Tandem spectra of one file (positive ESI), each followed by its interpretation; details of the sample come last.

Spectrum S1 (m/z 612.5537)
strong (>30%): 313.2742 [C19H37O3+] 339.2897 [C21H39O3+] 577.5175 [C37H69O4+ (loss of H2O + NH3)]
medium (5-30%): 595.5287 [C37H71O5+ (loss of NH3)] 612.5536 [C37H74NO5+ precursor]
weak (<5%): 265.2538
-> Fragments are those of a diacylglycerol. Mass fits DG 16:0_18:1, C37H70O5, as [M+NH4]+. Elutes at 8.0 min.

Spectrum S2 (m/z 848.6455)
strong (>30%): 848.6474 [C50H91NO7P+ precursor]
medium (5-30%): 184.0739 [C5H15NO4P+] 790.6264 [C48H87O6P+•]
weak (<5%): 789.5582 789.6145 789.6775
-> ether phosphatidylcholine; PC O-42:6; C50H90NO7P; [M+H]+. Elutes at 8.1 min.

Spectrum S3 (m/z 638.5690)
strong (>30%): 339.2899 [C21H39O3+] 603.5327 [C39H71O4+ (loss of H2O + NH3)] 638.5698 [C39H76NO5+ precursor]
medium (5-30%): 621.5427 [C39H73O5+ (loss of NH3)]
weak (<5%): 247.2420 265.2532
-> DG 18:1_18:1, C39H72O5, [M+NH4]+; diacylglycerol by its class-specific fragments. Double-bond positions are not determined. Elutes at 8.1 min.

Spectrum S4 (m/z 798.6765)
strong (>30%): 618.6158 [C41H80NO2+ (loss of C6H12O6)] 780.6669 [C47H90NO7+ (loss of H2O)]
medium (5-30%): 184.0733 264.2689 [C18H34N+] 600.6077 [C41H78NO+ (loss of C6H14O7)] 636.6237
weak (<5%): 250.2542 252.2654 282.2751 444.3346 588.6042 602.6237
-> Ion C47H92NO8+, likely [M+H]+ of C47H91NO8; structure open. Elutes at 8.2 min.

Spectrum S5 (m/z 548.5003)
strong (>30%): 149.0602 [C9H9O2+] 419.3517 [C27H47O3+ (loss of C8H19N)] 475.4142 [C31H55O3+ (loss of C4H11N)] 548.5030 [C35H66NO3+ precursor]
medium (5-30%): 107.0502 [C7H7O+] 163.1119 [C11H15O+] 167.0707 [C9H11O3+] 531.4763 [C35H63O3+ (loss of NH3)]
weak (<5%): 121.0657 205.1221 [C13H17O2+] 219.1742 [C15H23O+] 473.8980
-> Composition C35H66NO3+; not identified further. Class: Fatty Acyls. Elutes at 8.3 min.

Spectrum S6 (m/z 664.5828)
strong (>30%): 629.5482 [C41H73O4+ (loss of H2O + NH3)] 664.5861 [C41H78NO5+ precursor]
medium (5-30%): 264.2609 337.2682 337.2857 339.2919 [C21H39O3+] 341.2996 363.2858 365.3052 [C23H41O3+] 367.3215 [C23H43O3+] 496.2677 616.6155 646.6079 647.5579 [C41H75O5+ (loss of NH3)]
weak (<5%): 109.1027 163.1597 263.2368 264.2744 289.2513 365.2834 552.3379 608.4108 628.5849 646.5770 646.6401 647.4315
-> Tentative composition C41H78NO5+. Elutes at 8.3 min.

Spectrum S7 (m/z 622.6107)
strong (>30%): 264.2683 [C18H34N+] 604.6008 [C40H78NO2+ (loss of H2O)]
medium (5-30%): 236.2371 [C16H30N+] 282.2794 [C18H36NO+] 586.5886 622.6093 [C40H80NO3+ precursor]
weak (<5%): 250.2524 252.2682 254.2471 340.3578 574.5876
-> [M+H]+ of Cer 18:1;O2/22:0, C40H79NO3 (rule-based lipid annotation). Double-bond positions are not determined. Elutes at 8.5 min.

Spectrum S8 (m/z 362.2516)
strong (>30%): 326.2341 [C18H32NO4+ (loss of 2 H2O)] 362.2560 [C18H36NO6+ precursor]
medium (5-30%): 83.0858 [C6H11+] 149.1315 215.1785 [C16H23+ (loss of C2H13NO6)] 233.1868 251.1999 [C16H27O2+ (loss of C2H9NO4)] 308.2186 327.2490 344.2387 345.2404
weak (<5%): 69.0729 107.0984 119.0853 [C9H11+] 280.2141 [C13H30NO5+ (loss of C5H6O)] 308.2355 344.2146 345.2758
-> Ion C18H36NO6+, likely [M+H]+ of C18H35NO6; structure open. Elutes at 8.8 min.
Ranked candidates for C18H35NO6 [M+H]+: O=C(O)CNC(=O)CCCCCCCC(O)C(O)CCCCCCO (in silico) 17%; none of these 83%

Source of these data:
Species: Homo sapiens
Run details: material: serum; clinical group: stopped therapy within 6 months due to arthralgia; time: 3 months; method: positive mode; treatment: aromatase inhibitor therapy
Study: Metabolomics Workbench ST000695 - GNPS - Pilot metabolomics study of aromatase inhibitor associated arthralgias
